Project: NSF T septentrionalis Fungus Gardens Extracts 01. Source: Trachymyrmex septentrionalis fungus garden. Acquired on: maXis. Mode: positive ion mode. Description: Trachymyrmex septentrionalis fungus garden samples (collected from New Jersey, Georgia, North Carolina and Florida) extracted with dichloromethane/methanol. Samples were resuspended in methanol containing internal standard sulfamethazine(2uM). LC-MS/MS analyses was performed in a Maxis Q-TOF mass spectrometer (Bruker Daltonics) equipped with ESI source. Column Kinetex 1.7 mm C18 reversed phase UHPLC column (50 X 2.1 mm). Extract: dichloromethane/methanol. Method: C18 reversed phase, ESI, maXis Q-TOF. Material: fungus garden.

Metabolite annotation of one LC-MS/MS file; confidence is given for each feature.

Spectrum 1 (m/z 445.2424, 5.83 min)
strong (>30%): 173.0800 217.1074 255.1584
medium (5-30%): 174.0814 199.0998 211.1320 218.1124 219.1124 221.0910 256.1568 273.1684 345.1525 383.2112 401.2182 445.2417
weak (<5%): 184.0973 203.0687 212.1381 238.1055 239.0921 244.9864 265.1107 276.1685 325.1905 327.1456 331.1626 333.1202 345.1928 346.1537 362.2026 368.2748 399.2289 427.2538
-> Composition C22H37O9+; not identified further. Another ion of the same compound would help confirm this.
Fragment ions: 173.0800 C8H13O4+ | 211.1320 C12H19O3+ | 217.1074 C10H17O5+ | 255.1584 C14H23O4+ (loss of C8H14O5) | 273.1684 C14H25O5+ (loss of C8H12O4) | 345.1525 C16H25O8+ (loss of C6H12O) | 401.2182 C20H33O8+ (loss of C2H4O) | 445.2417 C22H37O9+ (precursor)

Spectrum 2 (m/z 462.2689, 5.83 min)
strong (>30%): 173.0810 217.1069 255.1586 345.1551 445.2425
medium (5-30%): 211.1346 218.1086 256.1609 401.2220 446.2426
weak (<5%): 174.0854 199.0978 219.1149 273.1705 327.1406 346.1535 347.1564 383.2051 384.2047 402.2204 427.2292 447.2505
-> Likely formula C22H36O9 ([M+NH4]+, ion C22H40NO9+).
Fragment ions: 173.0810 C8H13O4+ | 211.1346 C15H17N+• | 217.1069 C10H17O5+ | 255.1586 C14H23O4+ | 273.1705 C14H25O5+ (loss of C8H15NO4) | 345.1551 C16H25O8+ (loss of C6H15NO) | 445.2425 C22H37O9+ (loss of NH3)

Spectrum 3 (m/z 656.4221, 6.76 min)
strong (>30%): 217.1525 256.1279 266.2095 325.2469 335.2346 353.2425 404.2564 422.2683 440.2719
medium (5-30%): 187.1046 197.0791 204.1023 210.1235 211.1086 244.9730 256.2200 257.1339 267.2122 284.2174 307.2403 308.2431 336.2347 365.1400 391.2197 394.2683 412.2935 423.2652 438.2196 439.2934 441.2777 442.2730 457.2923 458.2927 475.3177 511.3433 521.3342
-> Likely formula C32H57N5O9 ([M+H]+, ion C32H58N5O9+). Likely class: Peptidomimetics.
Fragment ions: 197.0791 C8H11N3O3+• | 204.1023 C12H14NO2+ | 210.1235 C10H16N3O2+ | 211.1086 C10H15N2O3+ | 256.1279 C11H18N3O4+ | 266.2095 C14H26N4O+• | 307.2403 C23H31+ | 335.2346 C22H29N3+• | 353.2425 C19H33N2O4+ | 394.2683 C21H36N3O4+ | 404.2564 C24H36O5+• | 438.2196 C16H32N5O9+ | 439.2934 C24H41NO6+• | 440.2719 C17H38N5O8+ | 457.2923 C23H41N2O7+ (loss of C9H17N3O2) | 475.3177 C27H43N2O5+ (loss of C5H15N3O4) | 521.3342 C27H45N4O6+ (loss of C5H13NO3)
Structure candidates for C32H57N5O9 [M+H]+, most likely first: 0.18 Stephensiolide G, CCCCCCCCCCCC(=O)NC1C(=O)NC(CO)C(=O)NC(CO)C(=O)NC(C(C)C)C(=O)NC(C(C)C)C(=O)OC1C | 0.82 other

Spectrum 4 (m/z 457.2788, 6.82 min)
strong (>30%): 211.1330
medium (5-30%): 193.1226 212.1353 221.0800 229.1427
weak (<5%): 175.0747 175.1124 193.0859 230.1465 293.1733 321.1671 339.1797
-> Composition C24H41O8+; not identified further.
Fragment ions: 193.1226 C12H17O2+ | 211.1330 C12H19O3+ | 221.0800 C12H13O4+ | 229.1427 C12H21O4+

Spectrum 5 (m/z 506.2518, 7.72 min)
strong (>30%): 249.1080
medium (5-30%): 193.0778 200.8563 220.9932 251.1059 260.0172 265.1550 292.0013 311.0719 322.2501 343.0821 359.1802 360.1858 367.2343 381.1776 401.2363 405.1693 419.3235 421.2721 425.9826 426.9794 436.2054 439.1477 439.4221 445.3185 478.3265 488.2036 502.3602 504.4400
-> Not annotated.

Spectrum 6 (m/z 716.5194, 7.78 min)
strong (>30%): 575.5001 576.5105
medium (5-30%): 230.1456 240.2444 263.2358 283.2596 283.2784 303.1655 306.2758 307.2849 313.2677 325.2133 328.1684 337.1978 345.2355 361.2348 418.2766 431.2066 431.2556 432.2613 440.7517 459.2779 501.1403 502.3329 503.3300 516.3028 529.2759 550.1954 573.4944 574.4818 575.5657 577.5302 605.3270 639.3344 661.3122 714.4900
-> Lipid: PE 34:2 (C39H74NO8P, [M+H]+).
Fragment ions: 263.2358 C18H31O+ | 325.2133 C15H34O5P+ | 431.2556 C22H40O6P+ | 574.4818 C36H64NO4+ (loss of C3H11O4P) | 575.5001 C37H67O4+ (loss of C2H8NO4P) | 576.5105 C33H71NO4P+ (loss of C6H4O4)

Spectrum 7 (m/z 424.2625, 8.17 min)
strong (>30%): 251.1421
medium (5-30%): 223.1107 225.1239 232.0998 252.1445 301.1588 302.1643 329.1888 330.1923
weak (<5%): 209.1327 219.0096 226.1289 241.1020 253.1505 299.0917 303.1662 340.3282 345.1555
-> Likely formula C30H30O ([M+NH4]+, ion C30H34NO+).
Fragment ions: 223.1107 C16H15O+ | 251.1421 C18H19O+ (loss of C12H15N) | 301.1588 C22H21O+ (loss of C8H13N) | 329.1888 C24H25O+ (loss of C6H9N)
Structure candidates for C30H30O [M+NH4]+, most likely first: 0.29 2,4,6-tris(1-phenylethyl)phenol, CC(c1ccccc1)c1cc(C(C)c2ccccc2)c(O)c(C(C)c2ccccc2)c1 | 0.08 2,3,6-tris(1-phenylethyl)phenol, CC(c1ccccc1)c1ccc(C(C)c2ccccc2)c(C(C)c2ccccc2)c1O | 0.07 2,4,5-tris(1-phenylethyl)phenol, CC(c1ccccc1)c1cc(C(C)c2ccccc2)c(C(C)c2ccccc2)cc1O | 0.56 other

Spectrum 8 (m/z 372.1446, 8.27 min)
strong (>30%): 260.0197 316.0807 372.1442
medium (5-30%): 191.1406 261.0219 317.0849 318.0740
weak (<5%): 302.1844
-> Likely formula C21H25NOS2 ([M+H]+, ion C21H26NOS2+). Likely class: Benzothiazoles.
Fragment ions: 260.0197 C13H10NOS2+ (loss of C8H16) | 316.0807 C17H18NOS2+ (loss of C4H8) | 372.1442 C21H26NOS2+ (precursor)
Structure candidates for C21H25NOS2 [M+H]+, most likely first: 0.19 CC(C)(C)c1cc(Sc2nc3ccccc3s2)cc(C(C)(C)C)c1O (in silico) | 0.04 CC(C)(C)c1cc(Sc2nc3ccccc3s2)c(O)c(C(C)(C)C)c1 (in silico) | 0.77 other

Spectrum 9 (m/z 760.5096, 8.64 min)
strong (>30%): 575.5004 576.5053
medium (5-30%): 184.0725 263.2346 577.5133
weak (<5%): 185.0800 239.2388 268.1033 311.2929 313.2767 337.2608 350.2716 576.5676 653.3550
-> Level 3: PS 34:2 | C40H74NO10P | [M+H]+.
Fragment ions: 575.5004 C37H67O4+ (loss of C3H8NO6P)

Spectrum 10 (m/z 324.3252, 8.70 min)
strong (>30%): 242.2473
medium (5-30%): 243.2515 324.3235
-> Likely formula C21H41NO ([M+H]+, ion C21H42NO+).
Fragment ions: 242.2473 C15H32NO+ (loss of C6H10) | 324.3235 C21H42NO+ (precursor)
Structure candidates for C21H41NO [M+H]+, most likely first: 0.10 CCCCCCCCCCCCCCC(=O)NC1CCCCC1 (in silico) | 0.90 other

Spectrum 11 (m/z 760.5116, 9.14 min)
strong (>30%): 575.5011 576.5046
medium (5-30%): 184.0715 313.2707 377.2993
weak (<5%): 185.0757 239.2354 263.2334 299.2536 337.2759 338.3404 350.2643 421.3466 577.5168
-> PS 34:2, C40H74NO10P, [M+H]+; phosphatidylserine by its class-specific fragments.
Fragment ions: 338.3404 C22H44NO+ | 575.5011 C37H67O4+ (loss of C3H8NO6P) | 577.5168 C37H69O4+ (loss of C3H6NO6P)

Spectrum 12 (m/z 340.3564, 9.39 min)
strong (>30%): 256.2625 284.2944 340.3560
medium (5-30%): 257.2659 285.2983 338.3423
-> Likely formula C22H45NO ([M+H]+, ion C22H46NO+).
Fragment ions: 256.2625 C16H34NO+ (loss of C6H12) | 284.2944 C18H38NO+ (loss of C4H8) | 340.3560 C22H46NO+ (precursor)

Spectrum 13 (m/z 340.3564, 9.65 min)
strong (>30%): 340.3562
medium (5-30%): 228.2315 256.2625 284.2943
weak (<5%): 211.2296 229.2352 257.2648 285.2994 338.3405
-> Likely formula C22H45NO ([M+H]+, ion C22H46NO+).
Fragment ions: 228.2315 C14H30NO+ (loss of C8H16) | 256.2625 C16H34NO+ (loss of C6H12) | 284.2943 C18H38NO+ (loss of C4H8) | 340.3562 C22H46NO+ (precursor)

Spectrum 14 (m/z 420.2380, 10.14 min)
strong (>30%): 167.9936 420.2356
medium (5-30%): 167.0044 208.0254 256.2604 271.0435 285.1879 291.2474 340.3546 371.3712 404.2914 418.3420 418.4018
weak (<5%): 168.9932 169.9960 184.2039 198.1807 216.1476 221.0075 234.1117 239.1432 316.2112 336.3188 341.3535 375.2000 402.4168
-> No annotation.

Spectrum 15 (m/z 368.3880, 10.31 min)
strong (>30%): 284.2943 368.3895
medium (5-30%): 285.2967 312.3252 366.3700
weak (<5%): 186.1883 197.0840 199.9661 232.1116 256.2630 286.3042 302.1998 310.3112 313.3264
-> Likely formula C24H49NO ([M+H]+, ion C24H50NO+).
Fragment ions: 256.2630 C16H34NO+ (loss of C8H16) | 284.2943 C18H38NO+ (loss of C6H12) | 312.3252 C20H42NO+ (loss of C4H8) | 368.3895 C24H50NO+ (precursor)
Structure candidates for C24H49NO [M+H]+, most likely first: 0.20 N-hexyloctadecanamide, CCCCCCCCCCCCCCCCCC(=O)NCCCCCC | 0.80 other

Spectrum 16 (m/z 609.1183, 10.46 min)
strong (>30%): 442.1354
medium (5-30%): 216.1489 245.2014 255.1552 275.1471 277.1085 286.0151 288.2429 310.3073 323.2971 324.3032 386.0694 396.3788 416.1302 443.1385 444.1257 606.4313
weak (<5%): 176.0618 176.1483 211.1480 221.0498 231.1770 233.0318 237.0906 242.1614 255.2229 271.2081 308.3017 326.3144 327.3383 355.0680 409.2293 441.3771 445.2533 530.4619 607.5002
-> Unknown.

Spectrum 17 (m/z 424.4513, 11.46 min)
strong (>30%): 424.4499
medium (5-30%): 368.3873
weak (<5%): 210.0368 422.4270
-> Composition C28H58NO+; not identified further. Likely class: Fatty Acyls.
Fragment ions: 368.3873 C24H50NO+ (loss of C4H8) | 424.4499 C28H58NO+ (precursor)
Structure candidates for C28H57NO [M+H]+, most likely first: 0.11 CCCCCCCCCCCCCCCCCCCCCCCC(=O)NCC(C)C (in silico) | 0.04 N-tetradecyltetradecanamide, CCCCCCCCCCCCCCNC(=O)CCCCCCCCCCCCC | 0.04 N,N-dibutylicosanamide, CCCCCCCCCCCCCCCCCCCC(=O)N(CCCC)CCCC | 0.81 other

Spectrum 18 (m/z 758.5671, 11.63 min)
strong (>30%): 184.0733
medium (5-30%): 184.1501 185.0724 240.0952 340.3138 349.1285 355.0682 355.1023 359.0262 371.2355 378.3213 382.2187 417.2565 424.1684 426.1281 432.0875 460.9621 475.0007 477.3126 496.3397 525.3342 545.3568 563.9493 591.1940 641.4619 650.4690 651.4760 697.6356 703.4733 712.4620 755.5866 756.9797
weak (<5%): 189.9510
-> Level 3: PC 34:2 | C42H80NO8P | [M+H]+.
Fragment ions: 184.0733 C5H15NO4P+ | 378.3213 C20H44NO5+ | 496.3397 C24H51NO7P+
